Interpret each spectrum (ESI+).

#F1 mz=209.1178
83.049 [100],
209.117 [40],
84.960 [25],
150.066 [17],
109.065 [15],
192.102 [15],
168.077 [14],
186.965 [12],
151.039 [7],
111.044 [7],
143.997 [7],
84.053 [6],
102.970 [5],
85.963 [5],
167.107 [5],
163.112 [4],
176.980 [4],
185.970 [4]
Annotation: The ion is C12H17O3+. Retention time: 393 s.
Annotated peaks: 209.117 = C12H17O3+ precursor | 167.107 = C10H15O2+ (loss of C2H2O) | 163.112 = C11H15O+ (loss of CH2O2) | 151.039 = C8H7O3+ (loss of C4H10) | 111.044 = C6H7O2+ (loss of C6H10O) | 109.065 = C7H9O+ (loss of C5H8O2) | 83.049 = C5H7O+ (loss of C7H10O2)

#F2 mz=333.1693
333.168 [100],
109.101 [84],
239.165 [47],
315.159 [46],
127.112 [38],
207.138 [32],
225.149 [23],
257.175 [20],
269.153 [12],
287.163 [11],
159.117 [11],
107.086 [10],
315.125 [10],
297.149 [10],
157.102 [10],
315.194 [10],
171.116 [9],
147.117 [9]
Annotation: The ion is C19H25O5+. Retention time: 394 s.
Annotated peaks: 333.168 = C19H25O5+ precursor | 315.159 = C19H23O4+ (loss of H2O) | 297.149 = C19H21O3+ (loss of 2 H2O) | 287.163 = C18H23O3+ (loss of CH2O2) | 269.153 = C18H21O2+ (loss of CH2O2 + H2O) | 225.149 = C13H21O3+ (loss of C6H4O2) | 207.138 = C13H19O2+ (loss of C6H6O3) | 171.116 = C13H15+ (loss of C6H10O5) | 159.117 = C12H15+ (loss of C7H10O5) | 157.102 = C12H13+ (loss of C7H12O5) | 147.117 = C11H15+ (loss of C8H10O5) | 127.112 = C8H15O+ | 109.101 = C8H13+ | 107.086 = C8H11+

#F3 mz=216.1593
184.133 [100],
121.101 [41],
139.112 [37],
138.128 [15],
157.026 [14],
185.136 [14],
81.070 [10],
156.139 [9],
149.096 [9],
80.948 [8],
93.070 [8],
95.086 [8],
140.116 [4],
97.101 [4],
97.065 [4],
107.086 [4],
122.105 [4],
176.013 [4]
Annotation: Likely formula C11H21NO3 ([M+H]+, ion C11H22NO3+). Class: Fatty Acyls. Retention time: 395 s.
Annotated peaks: 184.133 = C10H18NO2+ (loss of CH4O) | 156.139 = C9H18NO+ (loss of C2H4O2) | 149.096 = C10H13O+ (loss of CH9NO2) | 139.112 = C9H15O+ (loss of C2H7NO2) | 138.128 = C9H16N+ (loss of C2H6O3) | 121.101 = C9H13+ (loss of C2H9NO3) | 107.086 = C8H11+ (loss of C3H11NO3) | 97.101 = C7H13+ (loss of C4H9NO3) | 97.065 = C6H9O+ (loss of C5H13NO2) | 95.086 = C7H11+ (loss of C4H11NO3) | 93.070 = C7H9+ (loss of C4H13NO3) | 81.070 = C6H9+ (loss of C5H13NO3)

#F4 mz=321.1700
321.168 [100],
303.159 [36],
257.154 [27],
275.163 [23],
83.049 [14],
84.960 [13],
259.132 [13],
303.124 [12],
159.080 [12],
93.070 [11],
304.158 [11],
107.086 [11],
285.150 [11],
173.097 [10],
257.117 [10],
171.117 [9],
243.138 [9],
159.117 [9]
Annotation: Likely formula C18H24O5 ([M+H]+, ion C18H25O5+). Retention time: 395 s.
Annotated peaks: 321.168 = C18H25O5+ precursor | 303.159 = C18H23O4+ (loss of H2O) | 285.150 = C18H21O3+ (loss of 2 H2O) | 275.163 = C17H23O3+ (loss of CH2O2) | 259.132 = C16H19O3+ (loss of C2H6O2) | 257.154 = C17H21O2+ (loss of CH2O2 + H2O) | 257.117 = C16H17O3+ (loss of C2H8O2) | 243.138 = C16H19O2+ (loss of C2H6O3) | 173.097 = C12H13O+ (loss of C6H12O4) | 171.117 = C13H15+ (loss of C5H10O5) | 159.117 = C12H15+ (loss of C6H10O5) | 159.080 = C11H11O+ (loss of C7H14O4) | 107.086 = C8H11+ | 93.070 = C7H9+ | 83.049 = C5H7O+

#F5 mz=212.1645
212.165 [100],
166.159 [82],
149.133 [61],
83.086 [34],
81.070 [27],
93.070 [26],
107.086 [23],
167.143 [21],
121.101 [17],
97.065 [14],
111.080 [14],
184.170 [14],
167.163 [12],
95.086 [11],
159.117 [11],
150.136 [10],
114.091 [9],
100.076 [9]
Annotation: The ion is C12H22NO2+. Retention time: 400 s.
Annotated peaks: 212.165 = C12H22NO2+ precursor | 184.170 = C11H22NO+ (loss of CO) | 167.143 = C11H19O+ (loss of CH3NO) | 166.159 = C11H20N+ (loss of CH2O2) | 159.117 = C12H15+ (loss of 2 H2O + NH3) | 149.133 = C11H17+ (loss of CH5NO2) | 121.101 = C9H13+ (loss of C3H9NO2) | 114.091 = C6H12NO+ (loss of C6H10O) | 111.080 = C7H11O+ (loss of C5H11NO) | 107.086 = C8H11+ (loss of C4H11NO2) | 100.076 = C5H10NO+ (loss of C7H12O) | 97.065 = C6H9O+ (loss of C6H13NO) | 95.086 = C7H11+ (loss of C5H11NO2) | 93.070 = C7H9+ (loss of C5H13NO2) | 83.086 = C6H11+ (loss of C6H11NO2) | 81.070 = C6H9+ (loss of C6H13NO2)

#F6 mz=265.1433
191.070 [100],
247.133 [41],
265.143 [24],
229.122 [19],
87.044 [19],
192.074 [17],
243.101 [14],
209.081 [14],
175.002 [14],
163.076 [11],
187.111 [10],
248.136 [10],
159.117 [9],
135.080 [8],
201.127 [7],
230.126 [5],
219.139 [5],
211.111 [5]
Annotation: The ion is C15H21O4+. Retention time: 406 s.
Annotated peaks: 265.143 = C15H21O4+ precursor | 247.133 = C15H19O3+ (loss of H2O) | 229.122 = C15H17O2+ (loss of 2 H2O) | 219.139 = C14H19O2+ (loss of CH2O2) | 211.111 = C15H15O+ (loss of 3 H2O) | 209.081 = C11H13O4+ (loss of C4H8) | 201.127 = C14H17O+ (loss of CH2O2 + H2O) | 191.070 = C11H11O3+ (loss of C4H10O) | 187.111 = C13H15O+ (loss of C2H6O3) | 163.076 = C10H11O2+ (loss of C5H10O2) | 159.117 = C12H15+ (loss of C3H6O4) | 135.080 = C9H11O+ (loss of C6H10O3) | 87.044 = C4H7O2+ (loss of C11H14O2)

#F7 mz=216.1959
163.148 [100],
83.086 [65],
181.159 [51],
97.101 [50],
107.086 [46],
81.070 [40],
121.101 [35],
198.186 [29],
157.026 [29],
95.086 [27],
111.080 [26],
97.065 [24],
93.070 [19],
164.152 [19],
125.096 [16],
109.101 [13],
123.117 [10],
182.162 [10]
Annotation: The ion is C12H26NO2+. Retention time: 410 s.
Annotated peaks: 198.186 = C12H24NO+ (loss of H2O) | 181.159 = C12H21O+ (loss of H2O + NH3) | 163.148 = C12H19+ (loss of 2 H2O + NH3) | 123.117 = C9H15+ (loss of C3H11NO2) | 121.101 = C9H13+ (loss of C3H13NO2) | 111.080 = C7H11O+ (loss of C5H15NO) | 109.101 = C8H13+ (loss of C4H13NO2) | 107.086 = C8H11+ (loss of C4H15NO2) | 97.101 = C7H13+ (loss of C5H13NO2) | 97.065 = C6H9O+ (loss of C6H17NO) | 95.086 = C7H11+ (loss of C5H15NO2) | 93.070 = C7H9+ (loss of C5H17NO2) | 83.086 = C6H11+ (loss of C6H15NO2) | 81.070 = C6H9+ (loss of C6H17NO2)

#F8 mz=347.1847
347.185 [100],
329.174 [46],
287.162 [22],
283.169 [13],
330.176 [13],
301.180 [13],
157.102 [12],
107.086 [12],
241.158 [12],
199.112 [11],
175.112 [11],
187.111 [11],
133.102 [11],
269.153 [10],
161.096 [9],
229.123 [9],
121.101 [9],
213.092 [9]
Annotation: The ion is C20H27O5+. Retention time: 410 s.
Annotated peaks: 347.185 = C20H27O5+ precursor | 329.174 = C20H25O4+ (loss of H2O) | 301.180 = C19H25O3+ (loss of CH2O2) | 283.169 = C19H23O2+ (loss of CH2O2 + H2O) | 269.153 = C18H21O2+ (loss of C2H6O3) | 241.158 = C17H21O+ (loss of C3H6O4) | 229.123 = C15H17O2+ (loss of C5H10O3) | 213.092 = C14H13O2+ (loss of C6H14O3) | 199.112 = C14H15O+ (loss of C6H12O4) | 187.111 = C13H15O+ (loss of C7H12O4) | 175.112 = C12H15O+ (loss of C8H12O4) | 161.096 = C11H13O+ (loss of C9H14O4) | 157.102 = C12H13+ (loss of C8H14O5) | 133.102 = C10H13+ | 121.101 = C9H13+ | 107.086 = C8H11+

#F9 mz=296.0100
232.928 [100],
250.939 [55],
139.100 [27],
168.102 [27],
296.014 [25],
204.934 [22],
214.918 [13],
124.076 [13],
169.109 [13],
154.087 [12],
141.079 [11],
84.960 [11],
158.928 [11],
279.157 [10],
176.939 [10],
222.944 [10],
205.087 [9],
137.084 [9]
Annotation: Formula only (level 4): C10H12BrF2NO2, [M+H]+. Retention time: 411 s.
Annotated peaks: 222.944 = C6H4BrF2NO+• | 204.934 = C6H2BrF2N+• | 154.087 = C8H12NO2+ (loss of C2HBrF2) | 124.076 = C7H10NO+ (loss of C3H3BrF2O)

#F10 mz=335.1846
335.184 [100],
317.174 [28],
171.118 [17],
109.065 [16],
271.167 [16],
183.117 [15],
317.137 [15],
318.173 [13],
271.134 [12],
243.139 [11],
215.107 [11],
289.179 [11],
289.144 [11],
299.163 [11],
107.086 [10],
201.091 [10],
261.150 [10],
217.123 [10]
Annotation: The ion is C19H27O5+. Retention time: 417 s.
Annotated peaks: 335.184 = C19H27O5+ precursor | 317.174 = C19H25O4+ (loss of H2O) | 299.163 = C19H23O3+ (loss of 2 H2O) | 289.179 = C18H25O3+ (loss of CH2O2) | 289.144 = C17H21O4+ (loss of C2H6O) | 271.134 = C17H19O3+ (loss of C2H8O2) | 261.150 = C16H21O3+ (loss of C3H6O2) | 243.139 = C16H19O2+ (loss of C3H8O3) | 217.123 = C14H17O2+ (loss of C5H10O3) | 215.107 = C14H15O2+ (loss of C5H12O3) | 201.091 = C13H13O2+ (loss of C6H14O3) | 183.117 = C14H15+ (loss of C5H12O5) | 171.118 = C13H15+ (loss of C6H12O5) | 109.065 = C7H9O+ | 107.086 = C8H11+

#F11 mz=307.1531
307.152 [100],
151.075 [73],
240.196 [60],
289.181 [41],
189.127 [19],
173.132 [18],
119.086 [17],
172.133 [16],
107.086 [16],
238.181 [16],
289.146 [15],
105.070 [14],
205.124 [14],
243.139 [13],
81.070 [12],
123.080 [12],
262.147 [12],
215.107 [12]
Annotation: The ion is C17H23O5+. Retention time: 420 s.
Annotated peaks: 307.152 = C17H23O5+ precursor | 243.139 = C16H19O2+ (loss of CH2O2 + H2O) | 215.107 = C14H15O2+ (loss of C3H8O3) | 189.127 = C13H17O+ (loss of C4H6O4) | 173.132 = C13H17+ (loss of C4H6O5) | 151.075 = C9H11O2+ (loss of C8H12O3) | 123.080 = C8H11O+ (loss of C9H12O4) | 119.086 = C9H11+ (loss of C8H12O5) | 107.086 = C8H11+ | 105.070 = C8H9+ | 81.070 = C6H9+

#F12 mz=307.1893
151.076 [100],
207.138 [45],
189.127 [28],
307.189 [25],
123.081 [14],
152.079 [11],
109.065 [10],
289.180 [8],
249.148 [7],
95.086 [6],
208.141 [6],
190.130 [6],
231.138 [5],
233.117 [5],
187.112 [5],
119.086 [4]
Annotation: The ion is C18H27O4+. Retention time: 428 s.
Annotated peaks: 307.189 = C18H27O4+ precursor | 289.180 = C18H25O3+ (loss of H2O) | 249.148 = C15H21O3+ (loss of C3H6O) | 233.117 = C14H17O3+ (loss of C4H10O) | 231.138 = C15H19O2+ (loss of C3H8O2) | 207.138 = C13H19O2+ (loss of C5H8O2) | 189.127 = C13H17O+ (loss of C5H10O3) | 187.112 = C13H15O+ (loss of C5H12O3) | 151.076 = C9H11O2+ (loss of C9H16O2) | 123.081 = C8H11O+ (loss of C10H16O3) | 119.086 = C9H11+ (loss of C9H16O4) | 109.065 = C7H9O+ (loss of C11H18O3) | 95.086 = C7H11+

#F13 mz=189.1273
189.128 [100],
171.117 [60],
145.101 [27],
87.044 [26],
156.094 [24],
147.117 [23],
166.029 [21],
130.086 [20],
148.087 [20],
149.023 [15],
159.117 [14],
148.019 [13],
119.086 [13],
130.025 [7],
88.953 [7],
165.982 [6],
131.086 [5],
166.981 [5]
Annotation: The ion is C13H17O+. Retention time: 434 s.
Annotated peaks: 189.128 = C13H17O+ precursor | 171.117 = C13H15+ (loss of H2O) | 159.117 = C12H15+ (loss of CH2O) | 156.094 = C12H12+• | 147.117 = C11H15+ (loss of C2H2O) | 145.101 = C11H13+ (loss of C2H4O) | 131.086 = C10H11+ (loss of C3H6O) | 119.086 = C9H11+ (loss of C4H6O)

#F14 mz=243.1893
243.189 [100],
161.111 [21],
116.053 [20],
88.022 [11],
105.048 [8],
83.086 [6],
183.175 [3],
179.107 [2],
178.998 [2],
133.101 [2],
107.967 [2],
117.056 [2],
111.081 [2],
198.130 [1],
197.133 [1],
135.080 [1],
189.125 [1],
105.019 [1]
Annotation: The ion is C13H27N2S+. Retention time: 438 s.
Annotated peaks: 243.189 = C13H27N2S+ precursor | 198.130 = C11H20NS+ (loss of C2H7N) | 161.111 = C7H17N2S+ (loss of C6H10) | 133.101 = C10H13+ (loss of C3H14N2S) | 116.053 = C5H10NS+ (loss of C8H17N) | 105.048 = C3H9N2S+ (loss of C10H18) | 88.022 = C3H6NS+ (loss of C10H21N) | 83.086 = C6H11+ (loss of C7H16N2S)

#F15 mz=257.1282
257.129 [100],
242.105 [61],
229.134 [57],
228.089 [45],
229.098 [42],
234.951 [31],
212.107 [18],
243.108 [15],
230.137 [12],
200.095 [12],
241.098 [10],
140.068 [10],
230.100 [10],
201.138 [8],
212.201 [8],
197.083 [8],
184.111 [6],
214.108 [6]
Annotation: The ion is C15H17N2O2+. Retention time: 440 s.
Annotated peaks: 257.129 = C15H17N2O2+ precursor | 242.105 = C14H14N2O2+• | 241.098 = C14H13N2O2+ (loss of CH4) | 229.134 = C14H17N2O+ (loss of CO) | 229.098 = C13H13N2O2+ (loss of C2H4) | 228.089 = C13H12N2O2+• | 212.107 = C14H14NO+ (loss of CH3NO) | 201.138 = C13H17N2+ (loss of C2O2) | 200.095 = C12H12N2O+• | 197.083 = C13H11NO+•

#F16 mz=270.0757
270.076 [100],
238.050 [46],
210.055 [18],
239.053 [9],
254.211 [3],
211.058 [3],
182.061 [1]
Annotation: Likely formula C15H11NO4 ([M+H]+, ion C15H12NO4+). Retention time: 445 s.
Annotated peaks: 270.076 = C15H12NO4+ precursor | 238.050 = C14H8NO3+ (loss of CH4O) | 210.055 = C13H8NO2+ (loss of C2H4O2)
Possible structures for C15H11NO4 [M+H]+ (probability): COC(=O)c1cccc2oc(-c3ccccc3O)nc12, p=0.22 | Mycemycin A, COC(=O)c1cccc2c1NC(=O)c1ccccc1O2, p=0.03 | not listed, p=0.75

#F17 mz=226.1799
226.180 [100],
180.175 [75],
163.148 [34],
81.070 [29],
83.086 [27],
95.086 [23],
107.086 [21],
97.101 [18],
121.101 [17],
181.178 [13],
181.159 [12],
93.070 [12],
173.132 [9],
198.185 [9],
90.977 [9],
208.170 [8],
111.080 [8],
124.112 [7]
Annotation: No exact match. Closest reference: Brassylic acid, O=C(O)CCCCCCCCCCCC(=O)O ([M+H-H2O]+ 227.1642), shifted by -0.9840 (+HN -O). That gives C13H24NO2+. Reads as O replaced by NH (such as acid to amide). The formula is firmer than the structure. Retention time: 446 s.
Annotated peaks: 226.180 = C13H24NO2+ precursor | 208.170 = C13H22NO+ (loss of H2O) | 181.159 = C12H21O+ (loss of CH3NO) | 180.175 = C12H22N+ (loss of CH2O2) | 173.132 = C13H17+ (loss of 2 H2O + NH3) | 163.148 = C12H19+ (loss of CH5NO2) | 124.112 = C8H14N+ (loss of C5H10O2) | 121.101 = C9H13+ (loss of C4H11NO2) | 111.080 = C7H11O+ (loss of C6H13NO) | 107.086 = C8H11+ (loss of C5H13NO2) | 97.101 = C7H13+ (loss of C6H11NO2) | 95.086 = C7H11+ (loss of C6H13NO2) | 93.070 = C7H9+ (loss of C6H15NO2) | 83.086 = C6H11+ (loss of C7H13NO2) | 81.070 = C6H9+ (loss of C7H15NO2)

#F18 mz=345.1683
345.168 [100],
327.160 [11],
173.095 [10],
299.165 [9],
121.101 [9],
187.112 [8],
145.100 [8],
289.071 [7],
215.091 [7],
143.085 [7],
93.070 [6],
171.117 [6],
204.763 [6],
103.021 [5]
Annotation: The ion is C20H25O5+. Retention time: 447 s.
Annotated peaks: 345.168 = C20H25O5+ precursor | 327.160 = C20H23O4+ (loss of H2O) | 299.165 = C19H23O3+ (loss of CH2O2) | 215.091 = C10H15O5+ (loss of C10H10) | 187.112 = C13H15O+ (loss of C7H10O4) | 173.095 = C12H13O+ (loss of C8H12O4) | 171.117 = C13H15+ (loss of C7H10O5) | 145.100 = C11H13+ | 143.085 = C11H11+ | 121.101 = C9H13+ | 93.070 = C7H9+

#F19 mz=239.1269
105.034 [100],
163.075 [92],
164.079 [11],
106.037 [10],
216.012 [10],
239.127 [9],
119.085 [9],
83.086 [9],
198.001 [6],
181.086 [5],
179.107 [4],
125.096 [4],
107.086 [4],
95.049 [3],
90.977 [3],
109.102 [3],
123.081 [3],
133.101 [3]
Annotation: Likely formula C13H18O4 ([M+H]+, ion C13H19O4+). Class: Benzene and substituted derivatives. Retention time: 452 s.
Annotated peaks: 239.127 = C13H19O4+ precursor | 181.086 = C10H13O3+ (loss of C3H6O) | 179.107 = C11H15O2+ (loss of C2H4O2) | 163.075 = C10H11O2+ (loss of C3H8O2) | 119.085 = C9H11+ (loss of C4H8O4) | 105.034 = C7H5O+ (loss of C6H14O3) | 83.086 = C6H11+ (loss of C7H8O4)

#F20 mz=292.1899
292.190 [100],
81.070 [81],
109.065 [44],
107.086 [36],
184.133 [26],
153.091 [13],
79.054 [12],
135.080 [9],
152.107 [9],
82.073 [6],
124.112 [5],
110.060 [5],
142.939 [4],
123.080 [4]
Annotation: Tentative composition C17H26NO3+. Retention time: 454 s.
Annotated peaks: 292.190 = C17H26NO3+ precursor | 184.133 = C10H18NO2+ (loss of C7H8O) | 153.091 = C9H13O2+ (loss of C8H13NO) | 152.107 = C9H14NO+ (loss of C8H12O2) | 135.080 = C9H11O+ (loss of C8H15NO2) | 124.112 = C8H14N+ (loss of C9H12O3) | 123.080 = C8H11O+ (loss of C9H15NO2) | 110.060 = C6H8NO+ (loss of C11H18O2) | 109.065 = C7H9O+ (loss of C10H17NO2) | 107.086 = C8H11+ (loss of C9H15NO3) | 81.070 = C6H9+ | 79.054 = C6H7+

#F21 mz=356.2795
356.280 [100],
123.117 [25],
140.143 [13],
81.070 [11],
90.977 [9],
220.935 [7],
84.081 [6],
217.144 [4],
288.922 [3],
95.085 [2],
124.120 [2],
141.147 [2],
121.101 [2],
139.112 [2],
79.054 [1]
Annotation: Likely formula C20H37NO4 ([M+H]+, ion C20H38NO4+). Class: Fatty Acyls. Retention time: 455 s.
Annotated peaks: 356.280 = C20H38NO4+ precursor | 217.144 = C11H21O4+ (loss of C9H17N) | 140.143 = C9H18N+ | 139.112 = C9H15O+ | 123.117 = C9H15+ | 121.101 = C9H13+ | 95.085 = C7H11+ | 84.081 = C5H10N+ | 81.070 = C6H9+
Possible structures for C20H37NO4 [M+H]+ (probability): COC(=O)CCCCCCCCC(=O)OC1CC(C)(C)NC(C)(C)C1 (in silico), p=0.20 | not listed, p=0.80

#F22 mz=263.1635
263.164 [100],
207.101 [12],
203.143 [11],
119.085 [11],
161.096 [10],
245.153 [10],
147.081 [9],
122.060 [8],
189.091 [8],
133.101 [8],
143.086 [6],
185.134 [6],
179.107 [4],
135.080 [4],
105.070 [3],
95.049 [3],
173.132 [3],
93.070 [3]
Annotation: The ion is C16H23O3+. Retention time: 458 s.
Annotated peaks: 263.164 = C16H23O3+ precursor | 245.153 = C16H21O2+ (loss of H2O) | 207.101 = C12H15O3+ (loss of C4H8) | 203.143 = C14H19O+ (loss of C2H4O2) | 189.091 = C12H13O2+ (loss of C4H10O) | 185.134 = C14H17+ (loss of C2H6O3) | 179.107 = C11H15O2+ (loss of C5H8O) | 173.132 = C13H17+ (loss of C3H6O3) | 161.096 = C11H13O+ (loss of C5H10O2) | 147.081 = C10H11O+ (loss of C6H12O2) | 143.086 = C11H11+ (loss of C5H12O3) | 135.080 = C9H11O+ (loss of C7H12O2) | 133.101 = C10H13+ (loss of C6H10O3) | 119.085 = C9H11+ (loss of C7H12O3) | 105.070 = C8H9+ (loss of C8H14O3) | 95.049 = C6H7O+ (loss of C10H16O2) | 93.070 = C7H9+ (loss of C9H14O3)

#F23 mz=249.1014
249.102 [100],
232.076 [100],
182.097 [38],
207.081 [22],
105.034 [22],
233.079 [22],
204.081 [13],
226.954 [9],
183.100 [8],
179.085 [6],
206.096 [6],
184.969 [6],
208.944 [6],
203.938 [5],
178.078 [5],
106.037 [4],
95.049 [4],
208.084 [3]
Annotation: Likely formula C16H12N2O ([M+H]+, ion C16H13N2O+). Retention time: 460 s.
Annotated peaks: 249.102 = C16H13N2O+ precursor | 232.076 = C16H10NO+ (loss of NH3) | 207.081 = C15H11O+ (loss of CH2N2) | 206.096 = C15H12N+ (loss of HNCO) | 204.081 = C15H10N+ (loss of CH3NO) | 182.097 = C13H12N+ (loss of C3HNO) | 179.085 = C14H11+ (loss of C2H2N2O) | 105.034 = C7H5O+ (loss of C9H8N2)
Possible structures for C16H12N2O [M+H]+ (probability): 2-cyano-3,3-diphenylprop-2-enamide, N#CC(C(N)=O)=C(c1ccccc1)c1ccccc1, p=0.51 | 5-imino-3,4-diphenylpyrrol-2-one, N=C1NC(=O)C(c2ccccc2)=C1c1ccccc1, p=0.03 | not listed, p=0.46

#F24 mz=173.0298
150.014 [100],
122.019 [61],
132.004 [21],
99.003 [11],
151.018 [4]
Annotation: No annotation. Retention time: 462 s.

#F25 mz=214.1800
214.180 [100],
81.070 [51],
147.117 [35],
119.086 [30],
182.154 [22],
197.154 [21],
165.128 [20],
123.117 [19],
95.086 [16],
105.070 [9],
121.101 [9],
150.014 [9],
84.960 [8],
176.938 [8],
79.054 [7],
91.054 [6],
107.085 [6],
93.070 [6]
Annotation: Likely formula C12H23NO2 ([M+H]+, ion C12H24NO2+). Retention time: 463 s.
Annotated peaks: 214.180 = C12H24NO2+ precursor | 197.154 = C12H21O2+ (loss of NH3) | 182.154 = C11H20NO+ (loss of CH4O) | 165.128 = C11H17O+ (loss of CH7NO) | 147.117 = C11H15+ (loss of CH9NO2) | 123.117 = C9H15+ (loss of C3H9NO2) | 121.101 = C9H13+ (loss of C3H11NO2) | 119.086 = C9H11+ (loss of C3H13NO2) | 107.085 = C8H11+ (loss of C4H13NO2) | 105.070 = C8H9+ (loss of C4H15NO2) | 95.086 = C7H11+ (loss of C5H13NO2) | 93.070 = C7H9+ (loss of C5H15NO2) | 91.054 = C7H7+ (loss of C5H17NO2) | 81.070 = C6H9+ (loss of C6H15NO2) | 79.054 = C6H7+ (loss of C6H17NO2)

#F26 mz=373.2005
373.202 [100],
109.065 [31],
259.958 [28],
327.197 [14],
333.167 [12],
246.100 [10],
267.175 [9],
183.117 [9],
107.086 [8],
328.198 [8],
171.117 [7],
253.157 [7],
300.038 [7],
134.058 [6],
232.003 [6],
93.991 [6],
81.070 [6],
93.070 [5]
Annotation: The ion is C22H29O5+. Retention time: 464 s.
Annotated peaks: 373.202 = C22H29O5+ precursor | 327.197 = C21H27O3+ (loss of CH2O2) | 267.175 = C19H23O+ (loss of C3H6O4) | 183.117 = C14H15+ (loss of C8H14O5) | 171.117 = C13H15+ | 109.065 = C7H9O+ | 107.086 = C8H11+ | 93.070 = C7H9+ | 81.070 = C6H9+

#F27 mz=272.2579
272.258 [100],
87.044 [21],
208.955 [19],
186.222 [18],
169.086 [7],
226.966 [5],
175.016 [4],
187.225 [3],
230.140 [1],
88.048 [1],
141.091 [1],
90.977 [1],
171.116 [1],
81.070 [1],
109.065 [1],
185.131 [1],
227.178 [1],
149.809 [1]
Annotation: The ion is C16H34NO2+. Retention time: 467 s.
Annotated peaks: 272.258 = C16H34NO2+ precursor | 186.222 = C12H28N+ (loss of C4H6O2) | 141.091 = C8H13O2+ (loss of C8H21N) | 109.065 = C7H9O+ (loss of C9H25NO) | 87.044 = C4H7O2+ (loss of C12H27N) | 81.070 = C6H9+ (loss of C10H25NO2)
Possible structures (probability): 4-(dodecylamino)butanoic acid, CCCCCCCCCCCCNCCCC(=O)O as [M+H]+, p=0.04 | 3-carboxypropyl-decyl-dimethylazanium, CCCCCCCCCC[N+](C)(C)CCCC(=O)O as [M]+, p=0.04 | N-dodecyl-3-hydroxybutanamide, CCCCCCCCCCCCNC(=O)CC(C)O as [M+H]+, p=0.03 | not listed, p=0.89

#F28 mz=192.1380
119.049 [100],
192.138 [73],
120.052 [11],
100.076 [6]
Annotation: Neutral formula C12H17NO ([M+H]+); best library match DEET, SMILES CCN(CC)C(=O)c1cccc(C)c1. Isomers are not excluded. Compound class: Benzenoids / Benzene and substituted derivatives. Retention time: 468 s.
Annotated peaks: 192.138 = C12H18NO+ precursor | 119.049 = C8H7O+ (piece *C(=O)c1cccc(C)c1) | 100.076 = C5H10NO+ (piece *C(=O)N(CC)CC)

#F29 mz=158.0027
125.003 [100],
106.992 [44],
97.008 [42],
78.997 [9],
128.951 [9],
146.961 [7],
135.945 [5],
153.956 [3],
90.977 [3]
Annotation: No confident match or formula. Retention time: 469 s.

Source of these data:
Source given for the study: environmental samples
Acquired on: Q Exactive
Study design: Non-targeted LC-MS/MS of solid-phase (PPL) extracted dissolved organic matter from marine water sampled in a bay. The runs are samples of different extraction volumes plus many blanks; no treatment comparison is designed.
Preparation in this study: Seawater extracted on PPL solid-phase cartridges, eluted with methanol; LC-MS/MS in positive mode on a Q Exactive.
Material: seawater dissolved organic matter
Extract: PPL solid-phase extraction
Method: positive mode
Title: Marine DOM Hawaii K-Bay Survey
Repository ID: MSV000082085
